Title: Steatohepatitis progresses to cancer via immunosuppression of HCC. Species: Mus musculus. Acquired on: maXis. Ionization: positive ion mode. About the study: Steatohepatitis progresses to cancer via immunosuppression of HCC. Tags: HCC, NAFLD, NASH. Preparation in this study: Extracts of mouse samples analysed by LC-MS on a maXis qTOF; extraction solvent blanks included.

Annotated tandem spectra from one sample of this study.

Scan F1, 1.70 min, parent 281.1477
86.100 (3), 87.052 (3), 91.053 (3, C7H7+ (C7H14N2O4 lost)), 104.054 (2), 116.070 (4, C5H10NO2+ (C9H11NO2 lost)), 118.067 (2), 119.050 (3, C8H7O+ (C6H14N2O3 lost)), 120.081 (7, C8H10N+ (C6H11NO4 lost)), 121.065 (3, C8H9O+ (C6H12N2O3 lost)), 136.075 (100, C8H10NO+ (C6H11NO3 lost)), 137.079 (11), 166.082 (3), 169.119 (2), 175.083 (4), 182.061 (2), 182.081 (5), 200.069 (4), 221.090 (3), 234.114 (2), 235.143 (7, C13H19N2O2+ (CH2O2 lost)), 246.074 (4), 262.112 (2), 263.100 (7), 264.122 (6, C14H18NO4+ (NH3 lost)), 281.147 (60, C14H21N2O4+ (precursor))
-> Formula C14H20N2O4, ion [M+H]+. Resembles Tyrosyl-Valine (CC(C)C(NC(=O)C(N)Cc1ccc(O)cc1)C(=O)O) but not peak for peak; possibly an isomer. Compound class: Organic acids and derivatives > Carboxylic acids and derivatives.

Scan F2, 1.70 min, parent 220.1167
86.098 (8), 87.081 (2, C5H11O+ (C4H7NO4 lost)), 90.056 (29, C3H8NO2+ (C6H10O3 lost)), 91.057 (4), 92.060 (3), 95.048 (4, C6H7O+ (C3H11NO4 lost)), 98.024 (6, C4H4NO2+ (C5H14O3 lost)), 110.071 (3), 120.080 (19, C8H10N+ (CH8O5 lost)), 124.076 (3, C7H10NO+ (C2H8O4 lost)), 126.054 (3, C6H8NO2+ (C3H10O3 lost)), 126.090 (2, C7H12NO+ (C2H6O4 lost)), 131.036 (3), 132.057 (3), 132.101 (18, C6H14NO2+ (C3H4O3 lost)), 133.106 (3), 135.087 (3), 146.028 (3), 146.058 (2), 148.098 (3), 156.074 (3), 156.103 (3), 172.104 (2), 173.076 (4), 173.126 (16), 174.115 (4), 176.109 (6), 177.099 (3), 181.128 (3), 184.095 (11, C9H14NO3+ (2 H2O lost)), 195.014 (3), 202.107 (21, C9H16NO4+ (H2O lost)), 203.106 (5), 213.103 (4), 217.093 (2), 220.117 (100, C9H18NO5+ (precursor))
-> Composition C9H18NO5+; not identified further.
Structure candidates for C9H17NO5 [M+H]+, most likely first: pantothenic acid, CC(C)(CO)C(O)C(=O)NCCC(=O)O 0.26 | 2-[(2,4-dihydroxy-3-methylpentanoyl)amino]propanoic acid, CC(NC(=O)C(O)C(C)C(C)O)C(=O)O 0.04 | other 0.70

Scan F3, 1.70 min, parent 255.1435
84.081 (3), 86.060 (2), 86.094 (2), 112.038 (4), 120.079 (7, C8H10N+ (C3H9N3O3 lost)), 121.083 (2), 125.068 (4), 144.064 (2), 147.112 (2), 148.113 (4), 150.053 (2), 166.086 (3), 167.089 (5), 167.116 (6), 175.118 (3), 185.095 (3), 195.112 (67, C10H15N2O2+ (CH4N2O lost)), 196.112 (8), 238.117 (100, C11H16N3O3+ (NH3 lost)), 239.120 (8), 244.164 (3), 253.120 (2), 255.141 (13, C11H19N4O3+ (precursor))
-> Ion C11H19N4O3+, likely [M+H]+ of C11H18N4O3; structure open.
Structure candidates for C11H18N4O3 [M+H]+, most likely first: NC(=O)NCCCC1NC(=O)C2CCCN2C1=O (in silico) 0.22 | other 0.78

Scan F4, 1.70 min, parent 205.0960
118.065 (8, C8H8N+ (C3H5NO2 lost)), 132.080 (6, C9H10N+ (C2H3NO2 lost)), 142.066 (2), 144.080 (8, C10H10N+ (CH3NO2 lost)), 146.059 (31, C9H8NO+ (C2H5NO lost)), 147.063 (2), 159.091 (3, C10H11N2+ (CH2O2 lost)), 170.059 (7, C11H8NO+ (H2O + NH3 lost)), 188.069 (100, C11H10NO2+ (NH3 lost)), 189.072 (8), 205.094 (22, C11H13N2O2+ (precursor))
-> [M+H]+ of Tryptophan (C11H12N2O2); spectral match. NC(Cc1c[nH]c2ccccc12)C(=O)O Could also be O=C(O)CNCc1c[nH]c2ccccc12. (Organoheterocyclic compounds / Indoles and derivatives)

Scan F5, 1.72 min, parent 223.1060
84.080 (3), 86.098 (2), 120.080 (100, C8H10N+ phenylalanine immonium), 121.085 (5), 129.101 (4), 131.048 (2, C9H7O+ (C2H8N2O2 lost)), 149.057 (2), 159.967 (3), 166.086 (73, C9H12NO2+ from *NC(Cc1ccccc1)C(=O)O), 167.091 (5), 176.106 (3), 177.102 (30, C10H13N2O+ (CH2O2 lost)), 197.098 (2), 201.121 (3), 205.102 (4), 223.106 (61, C11H15N2O3+ (precursor))
-> Level 2: Glycyl-L-phenylalanine | C11H14N2O3 | [M+H]+ | NCC(=O)NC(Cc1ccccc1)C(=O)O. Class: Carboxylic acids and derivatives.

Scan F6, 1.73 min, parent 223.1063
86.097 (9), 93.079 (2), 120.080 (100, C8H10N+ phenylalanine immonium), 121.085 (6), 129.100 (8), 130.088 (3), 131.053 (3), 132.078 (3), 136.023 (3), 139.058 (2), 143.112 (2), 147.112 (3), 149.060 (10), 158.066 (3), 159.966 (3), 166.084 (92, C9H12NO2+ from *NC(Cc1ccccc1)C(=O)O), 167.091 (7), 177.102 (48, C10H13N2O+ (CH2O2 lost)), 188.125 (3), 194.793 (2), 205.093 (4), 221.070 (3), 223.107 (74, C11H15N2O3+ (precursor))
-> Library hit: Glycyl-L-phenylalanine; C11H14N2O3; [M+H]+; NCC(=O)NC(Cc1ccccc1)C(=O)O. Class: Carboxylic acids and derivatives.

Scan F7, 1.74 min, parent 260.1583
83.059 (11, C4H7N2+ (C7H15NO4 lost)), 84.043 (12, C4H6NO+ (C7H16N2O3 lost)), 84.084 (29), 86.097 (92, C5H12N+ (C6H10N2O4 lost)), 101.071 (43, C4H9N2O+ (C7H13NO3 lost)), 102.054 (20, C4H8NO2+ (C7H14N2O2 lost)), 106.067 (13), 110.071 (10, C5H8N3+ (C6H14O4 lost)), 120.080 (42, C8H10N+ (C3H12N2O4 lost)), 129.066 (32, C5H9N2O2+ (C6H13NO2 lost)), 129.104 (23), 132.101 (100, C6H14NO2+ (C5H8N2O2 lost)), 136.075 (21, C8H10NO+ (C3H12N2O3 lost)), 146.077 (14), 147.108 (16), 158.094 (12), 165.076 (9), 171.113 (18, C8H15N2O2+ (C3H7NO2 lost)), 179.083 (12), 179.115 (17), 188.145 (17), 195.021 (12), 197.127 (40, C10H17N2O2+ (CH5NO2 lost)), 198.125 (14), 203.143 (16), 204.135 (12), 225.124 (17, C11H17N2O3+ (H2O + NH3 lost)), 234.137 (12), 242.148 (61, C11H20N3O3+ (H2O lost)), 243.132 (68, C11H19N2O4+ (NH3 lost)), 244.134 (12), 244.161 (13), 245.054 (10), 250.146 (25), 252.148 (11), 260.156 (35)
-> Ion C11H22N3O4+, likely [M+H]+ of C11H21N3O4; structure open. Class: Carboxylic acids and derivatives.

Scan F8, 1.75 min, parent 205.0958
118.065 (9, C8H8N+ (C3H5NO2 lost)), 132.080 (5, C9H10N+ (C2H3NO2 lost)), 142.064 (2, C10H8N+ (CH5NO2 lost)), 143.072 (4), 144.080 (8, C10H10N+ (CH3NO2 lost)), 146.059 (34, C9H8NO+ (C2H5NO lost)), 147.062 (2), 159.090 (7, C10H11N2+ (CH2O2 lost)), 170.059 (5, C11H8NO+ (H2O + NH3 lost)), 188.069 (100, C11H10NO2+ (NH3 lost)), 189.072 (10), 205.096 (23, C11H13N2O2+ (precursor))
-> [M+H]+, C11H12N2O2, NC(Cc1c[nH]c2ccccc12)C(=O)O, Tryptophan [level 2] Could also be O=C(O)CNCc1c[nH]c2ccccc12. Class: Indoles and derivatives.

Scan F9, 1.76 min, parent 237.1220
86.097 (17, C5H12N+ (C7H5NO3 lost)), 110.072 (3), 113.070 (3), 116.073 (4), 117.061 (3), 120.081 (41, C8H10N+ (C4H7NO3 lost)), 121.083 (11), 124.043 (3), 129.103 (15), 132.102 (4), 133.028 (5, C8H5O2+ (C4H12N2O lost)), 137.086 (3), 140.084 (5), 143.115 (4), 156.076 (4), 157.107 (4), 159.115 (4), 166.085 (100, C9H12NO2+ (C3H5NO lost)), 167.089 (11), 174.084 (3), 184.129 (3), 190.092 (8), 191.116 (5, C11H15N2O+ (CH2O2 lost)), 192.089 (5), 193.084 (3), 201.120 (5), 211.001 (4), 211.142 (3), 213.124 (3), 219.114 (5, C12H15N2O2+ (H2O lost)), 220.129 (6), 229.149 (3), 229.808 (3), 237.122 (49, C12H17N2O3+ (precursor))
-> Ion C12H17N2O3+, likely [M+H]+ of C12H16N2O3; structure open. Class: Carboxylic acids and derivatives.
Structure candidates for C12H16N2O3 [M+H]+, most likely first: Ala-phe, CC(N)C(=O)NC(Cc1ccccc1)C(=O)O 0.26 | beta-Ala-Phe, NCCC(=O)NC(Cc1ccccc1)C(=O)O 0.05 | 2-[[2-(methylamino)acetyl]amino]-3-phenylpropanoic acid, CNCC(=O)NC(Cc1ccccc1)C(=O)O (in silico) 0.03 | other 0.66

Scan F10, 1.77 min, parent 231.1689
86.097 (65, C5H12N+ (C6H11NO3 lost)), 87.101 (2), 118.087 (2), 132.101 (3, C6H14NO2+ (C5H9NO lost)), 185.164 (5, C10H21N2O+ (CH2O2 lost)), 213.158 (2), 231.169 (100, C11H23N2O3+ (precursor))
-> Composition C11H23N2O3+; not identified further. Class: Carboxylic acids and derivatives.

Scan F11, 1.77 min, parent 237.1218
84.082 (8), 86.099 (12), 110.070 (3), 115.059 (2), 120.081 (41, C8H10N+ (C4H7NO3 lost)), 121.087 (5), 126.019 (3), 129.102 (8, C6H13N2O+ (C6H4O2 lost)), 130.085 (3), 130.105 (3), 139.079 (2), 147.108 (6), 148.092 (2), 149.058 (3), 166.085 (100, C9H12NO2+ (C3H5NO lost)), 167.089 (14), 169.098 (4), 173.128 (3), 174.130 (2), 175.117 (5), 177.091 (5, C11H13O2+ (CH4N2O lost)), 184.123 (3), 187.114 (3), 191.116 (11, C11H15N2O+ (CH2O2 lost)), 192.118 (3), 200.036 (3), 201.120 (8), 213.143 (4), 217.175 (2), 237.123 (70, C12H17N2O3+ (precursor))
-> Ion C12H17N2O3+, likely [M+H]+ of C12H16N2O3; structure open. Class: Carboxylic acids and derivatives.
Structure candidates for C12H16N2O3 [M+H]+, most likely first: Ala-phe, CC(N)C(=O)NC(Cc1ccccc1)C(=O)O 0.28 | other 0.72

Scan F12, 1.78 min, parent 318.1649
84.046 (16), 86.097 (74, C5H12N+), 102.057 (15), 113.070 (12, C5H9N2O+), 116.071 (43), 129.101 (11, C6H13N2O+ (C7H11NO5 lost)), 132.101 (95, C6H14NO2+ (C7H10N2O4 lost)), 141.065 (37, C6H9N2O2+ (C7H15NO4 lost)), 143.118 (13, C7H15N2O+ (C6H9NO5 lost)), 158.091 (16, C6H12N3O2+ (C7H12O4 lost)), 159.075 (88, C6H11N2O3+ (C7H13NO3 lost)), 161.092 (19, C6H13N2O3+ (C7H11NO3 lost)), 171.113 (16, C8H15N2O2+ (C5H9NO4 lost)), 173.127 (35, C8H17N2O2+ (C5H7NO4 lost)), 174.133 (15), 186.086 (64, C7H12N3O3+ (C6H12O3 lost)), 187.070 (100, C7H11N2O4+ (C6H13NO2 lost)), 187.106 (10, C8H15N2O3+ (C5H9NO3 lost)), 188.073 (21), 189.086 (52, C7H13N2O4+ (C6H11NO2 lost)), 189.122 (23, C8H17N2O3+ (C5H7NO3 lost)), 201.122 (29, C9H17N2O3+ (C4H7NO3 lost)), 203.138 (19, C9H19N2O3+ (C4H5NO3 lost)), 237.120 (11), 243.128 (13), 246.146 (14), 254.151 (12), 258.125 (12), 272.160 (16, C12H22N3O4+ (CH2O2 lost)), 299.176 (18), 300.155 (38, C13H22N3O5+ (H2O lost)), 301.156 (10), 302.169 (12), 316.148 (17), 316.184 (23), 318.162 (46, C13H24N3O6+ (precursor))
-> Ion C13H24N3O6+, likely [M+H]+ of C13H23N3O6; structure open.
Structure candidates for C13H23N3O6 [M+H]+, most likely first: Glu-Gly-Ile, CCC(C)C(NC(=O)CNC(=O)C(N)CCC(=O)O)C(=O)O 0.08 | Gly-Glu-Leu, CC(C)CC(NC(=O)C(CCC(=O)O)NC(=O)CN)C(=O)O 0.03 | other 0.89

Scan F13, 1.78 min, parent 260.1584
84.044 (20, C4H6NO+ (C7H16N2O3 lost)), 86.097 (97), 101.073 (39), 110.073 (18), 112.078 (11), 116.072 (23), 120.080 (28, C8H10N+ (C3H12N2O4 lost)), 127.086 (14, C6H11N2O+ (C5H11NO3 lost)), 129.064 (52, C5H9N2O2+ (C6H13NO2 lost)), 129.102 (24, C6H13N2O+ (C5H9NO3 lost)), 130.087 (34, C6H12NO2+ (C5H10N2O2 lost)), 132.101 (100, C6H14NO2+ (C5H8N2O2 lost)), 133.023 (12, C3H5N2O4+ (C8H17N lost)), 136.079 (12), 137.073 (14), 143.118 (18, C7H15N2O+ (C4H7NO3 lost)), 147.076 (12, C5H11N2O3+ (C6H11NO lost)), 147.112 (26, C6H15N2O2+ (C5H7NO2 lost)), 152.140 (13), 157.133 (16, C8H17N2O+ (C3H5NO3 lost)), 177.057 (11), 187.144 (19, C9H19N2O2+ (C2H3NO2 lost)), 189.124 (38, C8H17N2O3+ (C3H5NO lost)), 197.127 (25, C10H17N2O2+ (CH5NO2 lost)), 199.098 (18), 203.137 (11, C9H19N2O3+ (C2H3NO lost)), 207.118 (12), 223.096 (11), 232.140 (12), 237.117 (16), 242.150 (55, C11H20N3O3+ (H2O lost)), 243.134 (45, C11H19N2O4+ (NH3 lost)), 245.088 (15), 250.151 (12), 252.161 (20), 260.158 (100, C11H22N3O4+ (precursor))
-> Ion C11H22N3O4+, likely [M+H]+ of C11H21N3O4; structure open.

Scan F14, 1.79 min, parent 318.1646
86.096 (59, C5H12N+), 87.056 (12), 102.055 (9, C4H8NO2+), 116.071 (18, C5H10NO2+), 124.041 (11), 129.103 (10), 132.102 (69, C6H14NO2+ (C7H10N2O4 lost)), 141.065 (12, C6H9N2O2+ (C7H15NO4 lost)), 143.085 (11, C11H11+ (C2H13N3O6 lost)), 143.120 (14), 158.092 (14, C6H12N3O2+ (C7H12O4 lost)), 159.075 (100, C6H11N2O3+ (C7H13NO3 lost)), 166.084 (8, C9H12NO2+ (C4H12N2O4 lost)), 168.076 (8, C7H10N3O2+ (C6H14O4 lost)), 169.061 (12, C7H9N2O3+ (C6H15NO3 lost)), 171.112 (15, C8H15N2O2+ (C5H9NO4 lost)), 173.128 (32, C8H17N2O2+ (C5H7NO4 lost)), 186.087 (44, C7H12N3O3+ (C6H12O3 lost)), 187.070 (90, C7H11N2O4+ (C6H13NO2 lost)), 188.076 (12), 189.085 (16, C7H13N2O4+ (C6H11NO2 lost)), 189.124 (20, C8H17N2O3+ (C5H7NO3 lost)), 197.128 (15, C10H17N2O2+ (C3H7NO4 lost)), 201.122 (38, C9H17N2O3+ (C4H7NO3 lost)), 203.104 (16, C11H13N3O+•), 203.137 (16, C9H19N2O3+ (C4H5NO3 lost)), 228.131 (13), 247.128 (10, C10H19N2O5+ (C3H5NO lost)), 254.150 (11, C12H20N3O3+ (CH2O2 + H2O lost)), 283.131 (9), 299.172 (18), 300.152 (29, C13H22N3O5+ (H2O lost)), 301.167 (10), 316.132 (8), 316.184 (22), 318.165 (38, C13H24N3O6+ (precursor))
-> Ion C13H24N3O6+, likely [M+H]+ of C13H23N3O6; structure open.
Structure candidates for C13H23N3O6 [M+H]+, most likely first: Gly-Glu-Ile, CCC(C)C(NC(=O)C(CCC(=O)O)NC(=O)CN)C(=O)O 0.05 | Asp-Ala-Ile, CCC(C)C(NC(=O)C(C)NC(=O)C(N)CC(=O)O)C(=O)O 0.03 | Glu-Gly-Ile, CCC(C)C(NC(=O)CNC(=O)C(N)CCC(=O)O)C(=O)O 0.03 | other 0.89

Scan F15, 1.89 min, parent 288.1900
86.098 (10), 104.053 (4), 105.069 (4, C8H9+ (C5H17N3O4 lost)), 116.071 (31, C5H10NO2+ (C8H16N2O2 lost)), 118.085 (7, C5H12NO2+ (C8H14N2O2 lost)), 127.087 (11, C6H11N2O+ (C7H15NO3 lost)), 128.089 (5), 129.101 (7, C6H13N2O+ (C7H13NO3 lost)), 132.102 (8, C6H14NO2+ (C7H12N2O2 lost)), 143.116 (50, C7H15N2O+ (C6H11NO3 lost)), 144.119 (5), 147.112 (6, C6H15N2O2+ (C7H11NO2 lost)), 155.081 (15, C7H11N2O2+ (C6H15NO2 lost)), 156.066 (4), 156.082 (6), 159.076 (24, C6H11N2O3+ (C7H15NO lost)), 169.102 (6), 171.111 (100, C8H15N2O2+ (C5H11NO2 lost)), 172.118 (8), 175.118 (5), 176.076 (4), 186.127 (4), 189.123 (9, C8H17N2O3+ (C5H9NO lost)), 215.136 (4), 216.123 (5, C10H18NO4+ (C3H8N2 lost)), 217.157 (6), 227.177 (6), 229.151 (4), 230.148 (5, C10H20N3O3+ (C3H6O lost)), 240.173 (5), 255.163 (4), 268.169 (5), 271.104 (4), 271.158 (5), 286.173 (12), 288.190 (23, C13H26N3O4+ (precursor))
-> Ion C13H26N3O4+, likely [M+H]+ of C13H25N3O4; structure open.
Structure candidates for C13H25N3O4 [M+H]+, most likely first: Gly-Leu-Val, CC(C)CC(NC(=O)CN)C(=O)NC(C(=O)O)C(C)C 0.06 | Gly-Ile-Val, CCC(C)C(NC(=O)CN)C(=O)NC(C(=O)O)C(C)C 0.04 | other 0.90

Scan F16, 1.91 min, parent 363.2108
86.097 (9, C5H12N+), 116.070 (5, C5H10NO2+), 132.101 (8, C6H14NO2+), 140.070 (5, C7H10NO2+), 150.092 (6), 152.104 (5), 164.106 (11, C10H14NO+ (C6H17NO6 lost)), 166.121 (13, C10H16NO+ (C6H15NO6 lost)), 168.102 (11, C9H14NO2+ (C7H17NO5 lost)), 182.116 (5, C10H16NO2+ (C6H15NO5 lost)), 186.111 (14, C9H16NO3+ (C7H15NO4 lost)), 200.127 (33, C10H18NO3+ (C6H13NO4 lost)), 201.130 (5), 203.102 (18, C8H15N2O4+ (C8H16O3 lost)), 215.102 (10, C9H15N2O4+ (C7H16O3 lost)), 218.138 (7, C10H20NO4+ (C6H11NO3 lost)), 223.153 (5, C10H23O5+ (C6H8N2O2 lost)), 230.111 (5), 231.096 (37, C9H15N2O5+ (C7H16O2 lost)), 231.169 (6, C11H23N2O3+ (C5H8O4 lost)), 233.148 (10, C10H21N2O4+ (C6H10O3 lost)), 243.136 (8), 281.184 (4, C15H25N2O3+ (CH6O4 lost)), 309.179 (86, C16H25N2O4+ (3 H2O lost)), 310.180 (16), 325.175 (5), 327.190 (72, C16H27N2O5+ (2 H2O lost)), 328.193 (12), 343.193 (7), 344.184 (9), 345.200 (46, C16H29N2O6+ (H2O lost)), 346.207 (7), 352.187 (4), 361.156 (5), 361.202 (14), 363.212 (100, C16H31N2O7+ (precursor))
-> Ion C16H31N2O7+, likely [M+H]+ of C16H30N2O7; structure open.

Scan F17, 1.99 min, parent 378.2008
100.075 (12, C5H10NO+), 116.071 (43, C5H10NO2+), 120.080 (22, C8H10N+), 121.083 (6), 130.084 (5), 136.075 (100, C8H10NO+), 147.042 (11, C9H7O2+), 150.056 (6), 167.077 (6), 171.079 (5, C12H11O+), 189.085 (5), 200.125 (5), 217.133 (6, C13H17N2O+ (C6H11NO4 lost)), 218.115 (14, C13H16NO2+ (C6H12N2O3 lost)), 219.147 (5, C13H19N2O+ (C6H9NO4 lost)), 229.118 (16, C10H17N2O4+ (C9H11NO lost)), 230.110 (5), 233.106 (5, C16H13N2+ (C3H15NO5 lost)), 235.142 (13, C13H19N2O2+ (C6H9NO3 lost)), 237.120 (4), 245.128 (5, C14H17N2O2+ (C5H11NO3 lost)), 246.111 (9, C14H16NO3+ (C5H12N2O2 lost)), 247.145 (4, C14H19N2O2+ (C5H9NO3 lost)), 261.091 (6), 262.118 (5, C13H16N3O3+ (C6H12O2 lost)), 263.138 (73, C14H19N2O3+ (C5H9NO2 lost)), 264.139 (10), 279.131 (40, C14H19N2O4+ (C5H9NO lost)), 280.135 (7), 341.195 (7), 358.156 (5), 359.181 (5), 359.215 (7), 362.190 (7), 376.156 (7), 378.200 (83, C19H28N3O5+ (precursor))
-> Ion C19H28N3O5+, likely [M+H]+ of C19H27N3O5; structure open. Class: Carboxylic acids and derivatives.
Structure candidates for C19H27N3O5 [M+H]+, most likely first: Val-Tyr-Pro, CC(C)C(N)C(=O)NC(Cc1ccc(O)cc1)C(=O)N1CCCC1C(=O)O 0.13 | Tyr-Val-Pro, CC(C)C(NC(=O)C(N)Cc1ccc(O)cc1)C(=O)N1CCCC1C(=O)O 0.04 | other 0.83

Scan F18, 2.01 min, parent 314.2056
86.097 (32, C5H12N+), 100.076 (5, C5H10NO+), 110.073 (5), 115.052 (4), 116.071 (83, C5H10NO2+ (C10H18N2O2 lost)), 136.075 (11, C8H10NO+ (C7H18N2O3 lost)), 153.137 (11, C9H17N2+ (C6H11NO4 lost)), 157.103 (4), 169.132 (5, C9H17N2O+ (C6H11NO3 lost)), 173.124 (17), 177.109 (5), 182.115 (8, C10H16NO2+ (C5H12N2O2 lost)), 185.093 (12), 195.085 (4), 199.104 (4), 199.141 (80), 199.180 (17, C11H23N2O+ (C4H5NO3 lost)), 200.151 (9), 201.121 (17, C9H17N2O3+ (C6H11NO lost)), 215.138 (26, C10H19N2O3+ (C5H9NO lost)), 216.122 (6, C10H18NO4+ (C5H10N2 lost)), 216.142 (8), 227.174 (37, C12H23N2O2+ (C3H5NO2 lost)), 228.176 (7), 229.150 (13), 270.118 (4), 295.130 (5), 297.175 (7), 298.137 (7), 299.099 (6), 299.187 (8), 307.675 (4), 309.162 (5), 312.134 (4), 312.190 (6), 314.204 (100, C15H28N3O4+ (precursor))
-> Ion C15H28N3O4+, likely [M+H]+ of C15H27N3O4; structure open.
